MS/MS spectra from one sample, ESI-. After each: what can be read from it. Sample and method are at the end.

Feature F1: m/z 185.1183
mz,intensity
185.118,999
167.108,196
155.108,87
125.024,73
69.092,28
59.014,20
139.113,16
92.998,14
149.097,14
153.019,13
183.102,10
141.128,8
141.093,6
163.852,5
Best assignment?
The ion is C10H17O3-. Energy setting: 27.5.
Peak formulas, by exact mass: 59.014 C2H3O2-; 139.113 C9H15O- (loss of CH2O2); 141.128 C9H17O- (loss of CO2); 149.097 C10H13O- (loss of 2 H2O); 155.108 C9H15O2- (loss of CH2O); 167.108 C10H15O2- (loss of H2O); 185.118 precursor

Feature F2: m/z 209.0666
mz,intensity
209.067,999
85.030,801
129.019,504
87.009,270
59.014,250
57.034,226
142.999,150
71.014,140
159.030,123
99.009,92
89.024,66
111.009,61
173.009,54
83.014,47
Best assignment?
Ion C7H13O7-, likely [M-H]- of C7H14O7; structure open. Energy setting: 27.5.
Chance of each structure for C7H14O7 [M-H]-: 2,4,5,6-tetrahydroxy-3-methoxyhexanoic acid, COC(C(O)C(=O)O)C(O)C(O)CO (in silico): 12%; COC(CO)C(O)C(O)C(O)C(=O)O (in silico): 3%; other: 85%
Peak formulas, by exact mass: 57.034 C3H5O-; 59.014 C2H3O2-; 71.014 C3H3O2-; 83.014 C4H3O2-; 85.030 C4H5O2-; 87.009 C3H3O3-; 89.024 C3H5O3-; 99.009 C4H3O3-; 111.009 C5H3O3- (loss of C2H10O4); 129.019 C5H5O4- (loss of C2H8O3); 142.999 C5H3O5- (loss of C2H10O2); 159.030 C6H7O5- (loss of CH6O2); 209.067 precursor

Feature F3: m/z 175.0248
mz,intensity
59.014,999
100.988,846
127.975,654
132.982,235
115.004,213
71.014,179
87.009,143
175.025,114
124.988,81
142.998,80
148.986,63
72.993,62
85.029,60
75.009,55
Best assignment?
The ion is C6H7O6-. Energy setting: 27.5.
Peak formulas, by exact mass: 59.014 C2H3O2-; 71.014 C3H3O2-; 72.993 C2HO3-; 75.009 C2H3O3-; 85.029 C4H5O2- (loss of C2H2O4); 87.009 C3H3O3- (loss of C3H4O3); 100.988 C3HO4- (loss of C3H6O2); 115.004 C4H3O4- (loss of C2H4O2); 127.975 C4O5-•; 142.998 C5H3O5- (loss of CH4O); 175.025 precursor

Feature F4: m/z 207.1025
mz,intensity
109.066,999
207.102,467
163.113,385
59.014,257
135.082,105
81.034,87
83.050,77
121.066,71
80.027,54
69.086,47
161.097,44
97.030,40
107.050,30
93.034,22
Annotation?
Ion C12H15O3-, likely [M-H]- of C12H16O3; structure open. Energy setting: 27.5.
Chance of each structure for C12H16O3 [M-H]-: 7-(5-oxocyclopenten-1-yl)hept-5-enoic acid, O=C(O)CCCC=CCC1=CCCC1=O: 24%; 7-[(1R)-4-oxocyclopent-2-en-1-yl]hept-5-enoic acid, O=C(O)CCCC=CCC1C=CC(=O)C1: 4%; other: 72%
Peak formulas, by exact mass: 59.014 C2H3O2-; 81.034 C5H5O-; 83.050 C5H7O-; 97.030 C5H5O2-; 109.066 C7H9O- (loss of C5H6O2); 121.066 C8H9O- (loss of C4H6O2); 135.082 C9H11O- (loss of C3H4O2); 161.097 C11H13O- (loss of CH2O2); 163.113 C11H15O- (loss of CO2); 207.102 precursor

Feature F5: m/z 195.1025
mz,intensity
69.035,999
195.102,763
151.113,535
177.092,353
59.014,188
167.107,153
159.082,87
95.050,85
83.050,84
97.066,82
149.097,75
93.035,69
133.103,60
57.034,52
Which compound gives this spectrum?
The ion is C11H15O3-. Class: Fatty Acyls. Energy setting: 27.5.
Peak formulas, by exact mass: 57.034 C3H5O-; 59.014 C2H3O2-; 69.035 C4H5O-; 83.050 C5H7O-; 93.035 C6H5O-; 95.050 C6H7O-; 97.066 C6H9O- (loss of C5H6O2); 133.103 C10H13- (loss of CH2O3); 149.097 C10H13O- (loss of CH2O2); 151.113 C10H15O- (loss of CO2); 159.082 C11H11O- (loss of 2 H2O); 167.107 C10H15O2- (loss of CO); 177.092 C11H13O2- (loss of H2O); 195.102 precursor

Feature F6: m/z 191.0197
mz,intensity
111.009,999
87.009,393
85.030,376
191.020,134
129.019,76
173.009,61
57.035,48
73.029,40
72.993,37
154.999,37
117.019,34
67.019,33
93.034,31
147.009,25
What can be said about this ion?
[M-H]- of Citric acid (C6H8O7); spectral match. O=C(O)CC(O)(CC(=O)O)C(=O)O. (Organic acids and derivatives / Carboxylic acids and derivatives). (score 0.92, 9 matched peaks). Energy setting: 27.5.
Peak formulas, by exact mass: 57.035 C3H5O-; 67.019 C4H3O-; 85.030 C4H5O2-; 87.009 C3H3O3-; 111.009 C5H3O3- (loss of CH4O4); 129.019 C5H5O4- (loss of CH2O3); 173.009 C6H5O6- (loss of H2O); 191.020 precursor

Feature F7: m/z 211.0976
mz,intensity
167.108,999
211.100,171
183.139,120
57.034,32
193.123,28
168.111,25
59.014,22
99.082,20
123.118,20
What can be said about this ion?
The ion is C11H15O4-. Class: Fatty Acyls. Energy setting: 27.5.
Peak formulas, by exact mass: 167.108 C10H15O2- (loss of CO2); 211.100 precursor

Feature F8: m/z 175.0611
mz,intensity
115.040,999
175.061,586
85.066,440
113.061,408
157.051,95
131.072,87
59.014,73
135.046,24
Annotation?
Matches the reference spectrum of 2-Isopropylmalic acid. Formula C7H12O5, ion [M-H]-, structure CC(C)C(O)(CC(=O)O)C(=O)O. No standard was run, so an isomer is possible. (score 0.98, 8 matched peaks). Energy setting: 27.5.
Peak formulas, by exact mass: 59.014 C2H3O2- acetate or sugar cross-ring ion; 85.066 C5H9O- (loss of C2H2O4); 113.061 C6H9O2- (loss of CH2O3); 115.040 C5H7O3- (*C(O)(C(=O)O)C(C)C); 131.072 C6H11O3- (loss of CO2); 157.051 C7H9O4- (loss of H2O); 175.061 precursor

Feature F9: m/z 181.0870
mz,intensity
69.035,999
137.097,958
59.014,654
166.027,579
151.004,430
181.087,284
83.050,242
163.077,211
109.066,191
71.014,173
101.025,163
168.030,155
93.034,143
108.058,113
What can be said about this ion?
The ion is C10H13O3-. Energy setting: 27.5.
Peak formulas, by exact mass: 59.014 C2H3O2-; 69.035 C4H5O-; 71.014 C3H3O2-; 83.050 C5H7O- (loss of C5H6O2); 93.034 C6H5O- (loss of C4H8O2); 101.025 C4H5O3- (loss of C6H8); 108.058 C7H8O-•; 109.066 C7H9O- (loss of C3H4O2); 137.097 C9H13O- (loss of CO2); 163.077 C10H11O2- (loss of H2O); 181.087 precursor

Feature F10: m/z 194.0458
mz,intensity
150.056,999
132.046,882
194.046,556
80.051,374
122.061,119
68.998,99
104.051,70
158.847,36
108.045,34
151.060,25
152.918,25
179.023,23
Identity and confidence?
Ion C9H8NO4-, likely [M-H]- of C9H9NO4; structure open. Energy setting: 27.5.
Peak formulas, by exact mass: 68.998 C3HO2-; 80.051 C5H6N-; 104.051 C7H6N- (loss of C2H2O4); 122.061 C7H8NO- (loss of C2O3); 132.046 C8H6NO- (loss of CH2O3); 150.056 C8H8NO2- (loss of CO2); 194.046 precursor

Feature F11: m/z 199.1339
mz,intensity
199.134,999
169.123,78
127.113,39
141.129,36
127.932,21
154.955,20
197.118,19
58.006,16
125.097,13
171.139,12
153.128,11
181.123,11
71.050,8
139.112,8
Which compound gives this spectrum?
The ion is C11H19O3-. Energy setting: 27.5.
Peak formulas, by exact mass: 71.050 C4H7O-; 125.097 C8H13O- (loss of C3H6O2); 127.113 C8H15O- (loss of C3H4O2); 139.112 C9H15O- (loss of C2H4O2); 141.129 C9H17O- (loss of C2H2O2); 153.128 C10H17O- (loss of CH2O2); 169.123 C10H17O2- (loss of CH2O); 171.139 C10H19O2- (loss of CO); 181.123 C11H17O2- (loss of H2O); 199.134 precursor

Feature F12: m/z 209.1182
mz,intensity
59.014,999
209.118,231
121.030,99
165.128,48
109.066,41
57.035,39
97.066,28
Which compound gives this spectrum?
Jasmonic acid, C12H18O3, [M-H]-, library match (level 2). SMILES CCC=CCC1C(=O)CCC1CC(=O)O No standard was run, so an isomer is possible. Class: Fatty Acyls. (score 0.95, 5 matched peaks). Energy setting: 27.5.
Peak formulas, by exact mass: 57.035 C3H5O-; 59.014 C2H3O2- acetate or sugar cross-ring ion; 97.066 C6H9O-; 109.066 C7H9O-; 165.128 C11H17O- (loss of CO2); 209.118 precursor

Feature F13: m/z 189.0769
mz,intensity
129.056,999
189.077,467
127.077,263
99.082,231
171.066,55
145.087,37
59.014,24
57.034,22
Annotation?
The ion is C8H13O5-. Energy setting: 27.5.
Peak formulas, by exact mass: 99.082 C6H11O- (loss of C2H2O4); 127.077 C7H11O2- (loss of CH2O3); 129.056 C6H9O3- (loss of C2H4O2); 171.066 C8H11O4- (loss of H2O); 189.077 precursor

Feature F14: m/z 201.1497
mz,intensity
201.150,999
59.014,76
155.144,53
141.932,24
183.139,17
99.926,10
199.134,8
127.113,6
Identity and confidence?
The ion is C11H21O3-. Energy setting: 27.5.
Peak formulas, by exact mass: 59.014 C2H3O2-; 127.113 C8H15O- (loss of C3H6O2); 155.144 C10H19O- (loss of CH2O2); 183.139 C11H19O2- (loss of H2O); 201.150 precursor

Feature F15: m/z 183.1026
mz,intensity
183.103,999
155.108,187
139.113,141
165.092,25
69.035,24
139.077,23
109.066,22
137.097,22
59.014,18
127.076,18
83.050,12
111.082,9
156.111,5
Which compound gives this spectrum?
The ion is C10H15O3-. Energy setting: 27.5.
Peak formulas, by exact mass: 59.014 C2H3O2-; 69.035 C4H5O-; 83.050 C5H7O-; 109.066 C7H9O- (loss of C3H6O2); 111.082 C7H11O- (loss of C3H4O2); 127.076 C7H11O2- (loss of C3H4O); 137.097 C9H13O- (loss of CH2O2); 139.077 C8H11O2- (loss of C2H4O); 139.113 C9H15O- (loss of CO2); 155.108 C9H15O2- (loss of CO); 165.092 C10H13O2- (loss of H2O); 183.103 precursor

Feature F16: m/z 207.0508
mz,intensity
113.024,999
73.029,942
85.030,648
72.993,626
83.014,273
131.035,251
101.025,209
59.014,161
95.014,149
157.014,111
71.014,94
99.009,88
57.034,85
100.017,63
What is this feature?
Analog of 2,3,4,5-tetrahydroxy-6-oxohexanoic acid (O=CC(O)C(O)C(O)C(O)C(=O)O); mass difference +14.0157, +CH2. Ion C7H11O7-, neutral C7H12O7. Most simply one more CH2 (methylated form or homolog), position undetermined. The scaffold is a hypothesis. Energy setting: 27.5.
Peak formulas, by exact mass: 57.034 C3H5O-; 59.014 C2H3O2-; 71.014 C3H3O2-; 72.993 C2HO3-; 73.029 C3H5O2-; 83.014 C4H3O2-; 85.030 C4H5O2-; 95.014 C5H3O2-; 99.009 C4H3O3-; 101.025 C4H5O3-; 113.024 C5H5O3- (loss of C2H6O4); 131.035 C5H7O4- (loss of C2H4O3); 157.014 C6H5O5- (loss of CH6O2)

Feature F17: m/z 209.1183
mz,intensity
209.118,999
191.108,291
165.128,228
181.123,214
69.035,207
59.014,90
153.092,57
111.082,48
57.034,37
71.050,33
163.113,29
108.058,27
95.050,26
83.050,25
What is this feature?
The ion is C12H17O3-. Energy setting: 27.5.
Peak formulas, by exact mass: 57.034 C3H5O-; 59.014 C2H3O2-; 69.035 C4H5O-; 71.050 C4H7O-; 83.050 C5H7O-; 95.050 C6H7O-; 111.082 C7H11O- (loss of C5H6O2); 153.092 C9H13O2- (loss of C3H4O); 163.113 C11H15O- (loss of CH2O2); 165.128 C11H17O- (loss of CO2); 181.123 C11H17O2- (loss of CO); 191.108 C12H15O2- (loss of H2O); 209.118 precursor

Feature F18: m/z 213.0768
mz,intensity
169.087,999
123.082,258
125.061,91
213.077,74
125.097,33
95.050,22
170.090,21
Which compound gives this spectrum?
Ion C10H13O5-, likely [M-H]- of C10H14O5; structure open. Energy setting: 27.5.
Peak formulas, by exact mass: 123.082 C8H11O- (loss of C2H2O4); 125.061 C7H9O2- (loss of C3H4O3); 169.087 C9H13O3- (loss of CO2); 213.077 precursor

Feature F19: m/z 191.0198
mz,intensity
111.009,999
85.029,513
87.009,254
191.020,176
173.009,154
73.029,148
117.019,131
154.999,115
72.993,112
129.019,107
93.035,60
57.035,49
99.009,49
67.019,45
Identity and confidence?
Citric acid, O=C(O)CC(O)(CC(=O)O)C(=O)O; C6H8O7, [M-H]-. No standard was run. Class: Carboxylic acids and derivatives. Energy setting: 27.5.
Chance of each structure for C6H8O7 [M-H]-: Citric acid, O=C(O)CC(O)(CC(=O)O)C(=O)O: 90%; other: 10%
Peak formulas, by exact mass: 57.035 C3H5O-; 67.019 C4H3O-; 72.993 C2HO3-; 73.029 C3H5O2-; 85.029 C4H5O2-; 87.009 C3H3O3-; 99.009 C4H3O3- (loss of C2H4O4); 111.009 C5H3O3- (loss of CH4O4); 117.019 C4H5O4- (loss of C2H2O3); 129.019 C5H5O4- (loss of CH2O3); 173.009 C6H5O6- (loss of H2O); 191.020 precursor

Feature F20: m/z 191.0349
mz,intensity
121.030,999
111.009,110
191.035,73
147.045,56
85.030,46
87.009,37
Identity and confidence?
Ion C10H7O4-, likely [M-H]- of C10H8O4; structure open. Energy setting: 27.5.
Peak formulas, by exact mass: 111.009 C5H3O3- (loss of C5H4O); 121.030 C7H5O2- (loss of C3H2O2); 147.045 C9H7O2- (loss of CO2); 191.035 precursor

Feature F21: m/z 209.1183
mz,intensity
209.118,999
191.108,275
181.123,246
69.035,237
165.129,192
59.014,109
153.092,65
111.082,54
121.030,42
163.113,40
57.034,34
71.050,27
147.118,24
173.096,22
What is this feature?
The ion is C12H17O3-. Energy setting: 27.5.
Peak formulas, by exact mass: 57.034 C3H5O-; 59.014 C2H3O2-; 69.035 C4H5O-; 71.050 C4H7O-; 111.082 C7H11O- (loss of C5H6O2); 121.030 C7H5O2- (loss of C5H12O); 147.118 C11H15- (loss of CH2O3); 153.092 C9H13O2- (loss of C3H4O); 163.113 C11H15O- (loss of CH2O2); 165.129 C11H17O- (loss of CO2); 181.123 C11H17O2- (loss of CO); 191.108 C12H15O2- (loss of H2O); 209.118 precursor

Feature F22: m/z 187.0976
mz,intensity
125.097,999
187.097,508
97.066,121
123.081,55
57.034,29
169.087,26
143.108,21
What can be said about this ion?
C9H16O4, seen as [M-H]-. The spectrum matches Azelaic acid, O=C(O)CCCCCCCC(=O)O (MSI level 2). Lipid shorthand: FA 9:1;O2. Compound class: Fatty Acyls. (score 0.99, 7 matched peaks). Energy setting: 27.5.
Peak formulas, by exact mass: 57.034 C3H5O-; 97.066 C6H9O- (loss of C3H6O3); 123.081 C8H11O- (loss of CH2O2 + H2O); 125.097 C8H13O- (loss of CH2O3); 143.108 C8H15O2- (loss of CO2); 169.087 C9H13O3- (loss of H2O); 187.097 precursor

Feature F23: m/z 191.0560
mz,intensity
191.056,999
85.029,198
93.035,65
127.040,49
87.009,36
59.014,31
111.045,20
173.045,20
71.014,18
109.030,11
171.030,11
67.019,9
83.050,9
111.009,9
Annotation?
[M-H]- of Quinic acid (C7H12O6); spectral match. O=C(O)C1(O)CC(O)C(O)C(O)C1. Energy setting: 27.5.
Peak formulas, by exact mass: 59.014 C2H3O2- acetate or sugar cross-ring ion; 67.019 C4H3O-; 71.014 C3H3O2-; 83.050 C5H7O-; 85.029 C4H5O2-; 87.009 C3H3O3-; 93.035 C6H5O- (loss of CH6O5); 109.030 C6H5O2- (loss of CH6O4); 111.045 C6H7O2- (loss of CH4O4); 127.040 C6H7O3- (loss of CH2O2 + H2O); 173.045 C7H9O5- (loss of H2O); 191.056 precursor

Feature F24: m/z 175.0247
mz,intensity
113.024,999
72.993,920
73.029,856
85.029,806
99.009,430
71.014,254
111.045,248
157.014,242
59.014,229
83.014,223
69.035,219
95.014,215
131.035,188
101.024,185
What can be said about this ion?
The ion is C6H7O6-. Energy setting: 27.5.
Peak formulas, by exact mass: 59.014 C2H3O2-; 69.035 C4H5O-; 71.014 C3H3O2-; 72.993 C2HO3-; 73.029 C3H5O2-; 83.014 C4H3O2- (loss of C2H4O4); 85.029 C4H5O2- (loss of C2H2O4); 95.014 C5H3O2- (loss of CH4O4); 99.009 C4H3O3- (loss of C2H4O3); 101.024 C4H5O3- (loss of C2H2O3); 113.024 C5H5O3- (loss of CH2O3); 131.035 C5H7O4- (loss of CO2); 157.014 C6H5O5- (loss of H2O)

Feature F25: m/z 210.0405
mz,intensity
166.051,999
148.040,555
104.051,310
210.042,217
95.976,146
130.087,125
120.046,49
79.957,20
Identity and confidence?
Ion C9H8NO5-, likely [M-H]- of C9H9NO5; structure open. Energy setting: 27.5.
Chance of each structure for C9H9NO5 [M-H]-: Betalamic acid, O=CC=C1C=C(C(=O)O)NC(C(=O)O)C1: 7%; O=C(O)C(=O)C=CC1=CNC(C(=O)O)C1: 6%; O=CC(C(=O)O)=C1C=CNC(C(=O)O)C1: 5%; other: 82%
Peak formulas, by exact mass: 104.051 C7H6N-; 120.046 C7H6NO- (loss of C2H2O4); 148.040 C8H6NO2- (loss of CH2O3); 166.051 C8H8NO3- (loss of CO2); 210.042 precursor

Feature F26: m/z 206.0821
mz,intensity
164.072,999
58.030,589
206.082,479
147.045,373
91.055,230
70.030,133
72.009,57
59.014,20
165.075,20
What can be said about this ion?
Neutral formula C11H13NO3 ([M-H]-); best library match N-acetylphenylalanine, SMILES CC(=O)NC(Cc1ccccc1)C(=O)O. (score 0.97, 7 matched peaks). Energy setting: 27.5.
Peak formulas, by exact mass: 58.030 C2H4NO-; 70.030 C3H4NO-; 72.009 C2H2NO2-; 91.055 C7H7- (*Cc1ccccc1); 147.045 C9H7O2- (*C(Cc1ccccc1)C(=O)O); 164.072 C9H10NO2- (loss of C2H2O); 206.082 precursor

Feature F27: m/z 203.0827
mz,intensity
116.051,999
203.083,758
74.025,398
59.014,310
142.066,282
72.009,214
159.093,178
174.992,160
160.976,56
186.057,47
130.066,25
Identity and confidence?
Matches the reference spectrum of Tryptophan. Formula C11H12N2O2, ion [M-H]-, structure NC(Cc1c[nH]c2ccccc12)C(=O)O. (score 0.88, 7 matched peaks). Energy setting: 27.5.
Peak formulas, by exact mass: 72.009 C2H2NO2-; 74.025 C2H4NO2- glycinate; 116.051 C8H6N- (*c1c[nH]c2ccccc12); 130.066 C9H8N- (*Cc1c[nH]c2ccccc12); 142.066 C10H8N- (loss of CH3NO2); 159.093 C10H11N2- (loss of CO2); 186.057 C11H8NO2- (loss of NH3); 203.083 precursor

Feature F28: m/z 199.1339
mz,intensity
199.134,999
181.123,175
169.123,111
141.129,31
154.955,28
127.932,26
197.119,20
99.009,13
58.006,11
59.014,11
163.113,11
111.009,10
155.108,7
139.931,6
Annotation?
The ion is C11H19O3-. Energy setting: 27.5.
Peak formulas, by exact mass: 59.014 C2H3O2-; 99.009 C4H3O3-; 141.129 C9H17O- (loss of C2H2O2); 163.113 C11H15O- (loss of 2 H2O); 169.123 C10H17O2- (loss of CH2O); 181.123 C11H17O2- (loss of H2O); 199.134 precursor

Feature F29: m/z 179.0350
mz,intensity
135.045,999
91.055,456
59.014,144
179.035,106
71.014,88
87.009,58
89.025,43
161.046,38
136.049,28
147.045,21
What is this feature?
Ion C9H7O4-, likely [M-H]- of C9H8O4; structure open. Energy setting: 27.5.
Peak formulas, by exact mass: 59.014 C2H3O2-; 71.014 C3H3O2-; 87.009 C3H3O3- (loss of C6H4O); 91.055 C7H7- (loss of C2O4); 135.045 C8H7O2- (loss of CO2); 179.035 precursor

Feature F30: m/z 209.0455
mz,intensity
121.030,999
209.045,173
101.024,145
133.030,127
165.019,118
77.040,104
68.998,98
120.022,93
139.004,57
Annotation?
Ion C10H9O5-, likely [M-H]- of C10H10O5; structure open. Class: Benzene and substituted derivatives. Energy setting: 27.5.
Chance of each structure for C10H10O5 [M-H]-: 4-[(2-hydroxyethoxy)carbonyl]benzoic acid, O=C(O)c1ccc(C(=O)OCCO)cc1: 51%; other: 49%
Peak formulas, by exact mass: 68.998 C3HO2-; 77.040 C6H5-; 101.024 C4H5O3-; 121.030 C7H5O2- (loss of C3H4O3); 133.030 C8H5O2- (loss of C2H4O3); 165.019 C8H5O4- (loss of C2H4O); 209.045 precursor

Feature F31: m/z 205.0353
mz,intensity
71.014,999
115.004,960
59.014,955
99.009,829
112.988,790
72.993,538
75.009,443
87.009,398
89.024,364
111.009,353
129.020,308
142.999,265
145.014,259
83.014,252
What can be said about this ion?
The ion is C7H9O7-. Energy setting: 27.5.
Peak formulas, by exact mass: 59.014 C2H3O2-; 71.014 C3H3O2-; 72.993 C2HO3-; 75.009 C2H3O3-; 83.014 C4H3O2-; 87.009 C3H3O3-; 89.024 C3H5O3-; 99.009 C4H3O3-; 111.009 C5H3O3- (loss of C2H6O4); 112.988 C4HO4- (loss of C3H8O3); 115.004 C4H3O4- (loss of C3H6O3); 129.020 C5H5O4- (loss of C2H4O3); 142.999 C5H3O5- (loss of C2H6O2); 145.014 C5H5O5- (loss of C2H4O2)

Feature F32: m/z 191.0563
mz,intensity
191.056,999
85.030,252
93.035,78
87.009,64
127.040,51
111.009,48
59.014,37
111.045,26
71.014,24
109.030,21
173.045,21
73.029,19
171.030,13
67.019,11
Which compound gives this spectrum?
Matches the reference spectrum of Quinic acid. Formula C7H12O6, ion [M-H]-, structure O=C(O)C1(O)CC(O)C(O)C(O)C1. Energy setting: 27.5.
Peak formulas, by exact mass: 59.014 C2H3O2- acetate or sugar cross-ring ion; 67.019 C4H3O-; 71.014 C3H3O2-; 73.029 C3H5O2-; 85.030 C4H5O2-; 87.009 C3H3O3-; 93.035 C6H5O- (loss of CH6O5); 109.030 C6H5O2- (loss of CH6O4); 111.045 C6H7O2- (loss of CH4O4); 127.040 C6H7O3- (loss of CH2O2 + H2O); 173.045 C7H9O5- (loss of H2O); 191.056 precursor

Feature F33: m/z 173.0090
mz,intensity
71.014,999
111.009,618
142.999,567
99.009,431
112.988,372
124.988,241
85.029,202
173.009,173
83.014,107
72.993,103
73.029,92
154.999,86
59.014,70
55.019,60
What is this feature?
[M-H]-, C6H6O6, O=C1OC(C(O)CO)C(=O)C1=O, Dehydroascorbic acid [level 2]. Energy setting: 27.5.
Peak formulas, by exact mass: 55.019 C3H3O-; 59.014 C2H3O2- acetate or sugar cross-ring ion; 71.014 C3H3O2-; 72.993 C2HO3-; 73.029 C3H5O2- (loss of C3O4); 83.014 C4H3O2- (loss of C2H2O4); 85.029 C4H5O2- (loss of C2O4); 99.009 C4H3O3- (loss of C2H2O3); 111.009 C5H3O3- (loss of CH2O3); 112.988 C4HO4- (*C1OC(=O)C(=O)C1=O); 142.999 C5H3O5- (loss of CH2O); 173.009 precursor
